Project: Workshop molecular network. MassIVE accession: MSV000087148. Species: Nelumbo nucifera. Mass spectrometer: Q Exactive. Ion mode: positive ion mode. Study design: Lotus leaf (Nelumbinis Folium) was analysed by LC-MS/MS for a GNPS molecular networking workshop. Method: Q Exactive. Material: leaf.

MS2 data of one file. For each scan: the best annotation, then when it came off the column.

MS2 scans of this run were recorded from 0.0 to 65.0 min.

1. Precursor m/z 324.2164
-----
55.0548[8%] <C4H7+>;
56.9653[7%];
57.0705[7%];
67.0547[7%] <C5H7+>;
69.0703[7%] <C5H9+>;
81.0701[16%] <C6H9+>;
83.0857[7%];
84.9600[11%];
85.0651[6%];
86.0968[100%] <C5H12N+>;
88.0218[25%];
93.0701[14%] <C7H9+>;
95.0495[7%] <C6H7O+>;
95.0855[15%] <C7H11+>;
107.0857[11%] <C8H11+>;
109.1010[14%] <C8H13+>;
119.0853[7%] <C9H11+>;
121.1010[7%] <C9H13+>;
123.0804[8%] <C8H11O+>;
123.1166[8%] <C9H15+>;
128.1068[12%] <C7H14NO+>;
132.1017[45%] <C6H14NO2+>;
133.1009[25%] <C10H13+>;
147.1165[21%] <C11H15+>;
151.1114[83%] <C10H15O+>;
152.1149[13%];
165.1269[7%] <C11H17O+>;
193.1218[11%] <C12H17O2+>;
260.2002[8%];
278.2104[34%];
283.0413[21%];
284.2933[15%];
297.0320[21%];
298.0316[7%];
301.0526[8%];
315.0426[9%]
-----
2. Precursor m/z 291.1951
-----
69.0340[16%] <C4H5O+>;
69.0703[16%] <C5H9+>;
81.0703[41%] <C6H9+>;
83.0856[17%] <C6H11+>;
84.9599[20%];
91.0546[18%] <C7H7+>;
93.0701[24%] <C7H9+>;
95.0858[38%] <C7H11+>;
97.1015[20%] <C7H13+>;
98.9845[27%];
107.0853[26%] <C8H11+>;
109.0650[17%] <C7H9O+>;
109.1012[15%] <C8H13+>;
111.0807[39%] <C7H11O+>;
119.0855[20%] <C9H11+>;
121.1011[17%] <C9H13+>;
123.0803[19%] <C8H11O+>;
123.1166[18%] <C9H15+>;
125.0962[26%] <C8H13O+>;
133.1008[21%] <C10H13+>;
135.0800[18%] <C9H11O+>;
139.0390[35%] <C7H7O3+>;
145.1009[27%] <C11H13+>;
147.1165[18%] <C11H15+>;
149.0959[15%] <C10H13O+>;
151.0752[100%] <C9H11O2+>;
152.0781[15%];
159.1163[15%] <C12H15+>;
189.1272[37%] <C13H17O+>;
197.1170[14%] <C11H17O3+ (loss of C7H10)>;
207.1376[83%] <C13H19O2+ (loss of C5H8O)>;
227.0954[18%];
229.0737[30%];
233.1530[16%] <C15H21O2+ (loss of C3H6O)>;
275.2010[15%];
291.1940[22%] <C18H27O3+ precursor>
-----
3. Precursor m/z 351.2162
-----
55.0548[12%] <C4H7+>;
67.0546[10%] <C5H7+>;
69.0704[10%] <C5H9+>;
79.0546[8%] <C6H7+>;
81.0703[15%] <C6H9+>;
93.0702[17%] <C7H9+>;
95.0856[18%] <C7H11+>;
105.0699[11%] <C8H9+>;
107.0856[8%] <C8H11+>;
109.1012[9%] <C8H13+>;
111.0441[25%] <C6H7O2+>;
119.0855[15%] <C9H11+>;
121.1013[19%] <C9H13+>;
123.1167[11%] <C9H15+>;
133.1014[18%] <C10H13+>;
135.1165[17%] <C10H15+>;
137.0594[100%] <C8H9O2+>;
138.0633[9%];
147.0799[12%] <C10H11O+>;
147.1167[24%] <C11H15+>;
149.1320[9%] <C11H17+>;
159.1164[8%] <C12H15+>;
161.0963[9%] <C11H13O+>;
161.1324[14%] <C12H17+>;
171.1166[13%] <C13H15+>;
175.1479[10%] <C13H19+>;
203.1796[8%] <C15H23+>;
213.1637[8%] <C16H21+>;
231.1739[17%] <C16H23O+>;
249.1851[7%] <C16H25O2+>;
251.1418[11%];
259.2050[19%] <C18H27O+ (loss of C2H4O4)>;
260.2090[8%];
277.1793[17%] <C17H25O3+ (loss of C3H6O2)>;
293.0954[10%];
311.0778[13%]
-----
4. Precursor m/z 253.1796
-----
56.9653[8%];
57.0340[9%] <C3H5O+>;
57.0706[100%] <C4H9+>;
67.0546[10%] <C5H7+>;
69.0704[9%] <C5H9+>;
81.0705[12%] <C6H9+>;
83.0858[10%] <C6H11+>;
84.9600[8%];
93.0702[16%] <C7H9+>;
94.0653[8%];
95.0859[17%] <C7H11+>;
98.9844[89%];
107.0856[9%] <C8H11+>;
109.1012[18%] <C8H13+>;
118.0653[29%];
119.0492[14%] <C8H7O+>;
119.0600[11%];
121.0648[63%] <C8H9O+>;
121.1009[9%] <C9H13+>;
123.1168[9%] <C9H15+>;
136.0753[10%];
140.0303[10%];
141.0544[35%] <C7H9O3+>;
149.0358[10%];
151.1115[14%] <C10H15O+>;
153.0377[18%];
162.0434[65%];
165.0906[14%] <C10H13O2+ (loss of C5H12O)>;
171.0487[15%];
179.1066[12%] <C11H15O2+ (loss of C4H10O)>;
195.0911[13%];
195.1376[36%] <C12H19O2+ (loss of C3H6O)>;
197.1168[59%] <C11H17O3+ (loss of C4H8)>;
198.1206[10%];
212.1179[40%];
253.1785[10%] <C15H25O3+ precursor>
-----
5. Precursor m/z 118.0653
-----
53.0393[13%] <C4H5+ (loss of C4H3N)>;
56.9655[20%];
58.0658[11%];
59.0736[14%];
65.0392[6%] <C5H5+ (loss of C3H3N)>;
70.0657[4%];
72.0449[35%];
72.0814[7%];
74.0969[5%];
76.9334[5%];
78.9974[4%];
79.0183[5%];
83.9940[4%];
88.0760[4%];
91.0545[100%] <C7H7+ (loss of HCN)>;
92.9993[13%];
95.0495[10%];
97.0079[9%];
100.1123[8%];
109.0650[10%];
116.1436[6%];
118.0648[36%] <C8H8N+ precursor>
-----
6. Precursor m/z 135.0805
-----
71.0296[15%];
72.0282[3%];
79.0546[9%] <C6H7+ (loss of C3H4O)>;
88.0218[5%];
90.0011[11%];
91.0009[6%];
91.0545[20%] <C7H7+ (loss of C2H4O)>;
93.0701[8%] <C7H9+ (loss of C2H2O)>;
94.0654[11%];
99.0063[4%];
105.0701[17%] <C8H9+ (loss of CH2O)>;
107.0494[4%] <C7H7O+ (loss of C2H4)>;
107.0857[100%] <C8H11+ (loss of CO)>;
108.0888[9%];
109.0651[5%] <C7H9O+ (loss of C2H2)>;
111.0233[5%];
120.0235[6%];
133.0647[10%];
133.1012[8%];
135.0803[22%] <C9H11O+ precursor>
-----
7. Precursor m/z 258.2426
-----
57.0706[2%] <C4H9+>;
58.0657[2%] <C3H8N+>;
67.0546[2%] <C5H7+>;
69.0341[5%] <C4H5O+>;
81.0704[2%] <C6H9+>;
84.9600[2%];
95.0856[2%] <C7H11+>;
99.0805[2%];
102.0913[2%] <C5H12NO+>;
107.0857[2%];
109.1014[2%];
114.1277[4%] <C7H16N+>;
123.1165[2%] <C9H15+>;
128.1432[14%] <C8H18N+>;
129.1467[2%];
131.0854[3%];
136.9214[2%];
145.1006[5%];
154.9312[5%];
157.1005[3%];
159.1164[4%];
171.1161[2%];
172.9417[8%];
174.1484[2%] <C9H20NO2+ (loss of C6H12)>;
186.2209[3%] <C12H28N+ (loss of C3H4O2)>;
190.9529[2%];
195.9571[6%];
198.2211[40%] <C13H28N+ (loss of C2H4O2)>;
199.2244[6%];
204.1376[3%];
213.9688[2%];
230.2473[3%] <C14H32NO+ (loss of CO)>;
239.1785[2%];
256.2631[10%];
256.2998[6%];
258.2419[100%] <C15H32NO2+ precursor>
-----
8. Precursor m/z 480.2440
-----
69.0341[100%] <C4H5O+>;
70.0372[4%];
87.0444[17%] <C4H7O2+>;
101.0598[6%] <C5H9O2+>;
119.0700[5%] <C5H11O3+>;
155.0701[28%] <C8H11O3+>;
173.0808[9%] <C8H13O4+>;
205.1062[4%];
303.0489[19%];
304.0542[4%]
-----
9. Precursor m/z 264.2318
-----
57.0704[3%];
69.0341[5%] <C4H5O+>;
101.9502[11%];
119.0490[13%] <C8H7O+>;
119.0602[3%];
119.9603[4%];
142.9763[8%];
160.9866[12%];
219.1739[100%] <C15H23O+ (loss of C2H7N)>;
220.1774[17%];
225.0414[5%]
-----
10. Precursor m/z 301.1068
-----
57.0704[5%] <C4H9+>;
81.0702[5%] <C6H9+>;
84.9600[8%];
88.0219[25%];
99.0808[8%] <C6H11O+>;
102.0914[5%];
107.0491[8%] <C7H7O+>;
119.0493[10%] <C8H7O+>;
123.1166[6%];
135.0439[100%] <C8H7O2+>;
136.0473[10%];
137.0228[6%] <C7H5O3+>;
139.0750[7%] <C8H11O2+>;
147.0436[5%] <C9H7O2+>;
151.0752[14%] <C9H11O2+>;
163.0386[63%] <C9H7O3+>;
163.0748[14%] <C10H11O2+>;
164.0418[7%];
167.0697[12%] <C9H11O3+>;
170.1904[4%];
185.0707[6%];
198.2209[8%];
213.0660[4%];
219.8976[12%];
224.2369[5%];
237.9077[49%];
255.9157[4%];
261.1842[7%];
273.0379[6%];
273.1115[33%] <C16H17O4+ (loss of CO)>;
274.1148[6%];
279.0902[23%];
282.2778[13%];
283.0954[7%];
297.1009[15%];
301.1068[8%] <C17H17O5+ precursor>
-----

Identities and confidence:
1 (324.2164): C18H29NO4, [M+H]+: JA-L-Ile or an isomer (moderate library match). CCC=CCC1C(=O)CCC1CC(=O)NC(C(=O)O)C(C)CC. Compound class: Organic acids and derivatives > Carboxylic acids and derivatives. RT 38.1 min.
2 (291.1951): Ion formula C18H27O3+; adduct and structure open. RT 36.8 min.
3 (351.2162): Ion formula C20H31O5+; adduct and structure open. RT 37.9 min.
4 (253.1796): Ion C15H25O3+, likely [M+H]+ of C15H24O3; structure open. RT 37.7 min.
5 (118.0653): Ion formula C8H8N+; adduct and structure open. RT 37.0 min.
6 (135.0805): Ion C9H11O+, likely [M+H]+ of C9H10O; structure open. Likely class: Benzene and substituted derivatives. RT 37.4 min.
Chance of each structure for C9H10O [M+H]+: 2,4-Dimethylbenzaldehyde, Cc1ccc(C=O)c(C)c1: 0.11 | 3,4-Dimethylbenzaldehyde, Cc1ccc(C=O)cc1C: 0.09 | 3,5-Dimethylbenzaldehyde, Cc1cc(C)cc(C=O)c1: 0.05 | 2,3-Dimethylbenzaldehyde, Cc1cccc(C=O)c1C: 0.04 | something else: 0.71
7 (258.2426): Ion formula C15H32NO2+; adduct and structure open. RT 36.7 min.
8 (480.2440): Ion C21H38NO11+, likely [M+NH4]+ of C21H34O11; structure open. Likely class: Carboxylic acids and derivatives. RT 37.2 min.
Chance of each structure for C21H34O11 [M+NH4]+: COC(=O)CC(C)OC(=O)CC(C)OC(=O)CC(C)OC(=O)CC(C)OC(=O)CC(C)O (in silico): 0.20 | something else: 0.80
9 (264.2318): Ion formula C17H30NO+; adduct and structure open. Likely class: Benzene and substituted derivatives. RT 37.5 min.
10 (301.1068): Ion formula C17H17O5+; adduct and structure open. RT 38.0 min.
Chance of each structure for C17H16O5 [M+H]+: Sparticarpin, COc1cc2c(cc1OC)C1Oc3cc(O)ccc3C1CO2: 0.09 | COc1ccc(C2COc3cc(O)ccc3C2=O)c(OC)c1: 0.09 | Secundiflorol i, COc1cc2c(cc1OC)C1COc3cc(O)ccc3C1O2: 0.07 | 3-(3,4-dimethoxyphenyl)-7-hydroxy-2,3-dihydrochromen-4-one, COc1ccc(C2COc3cc(O)ccc3C2=O)cc1OC: 0.03 | something else: 0.72
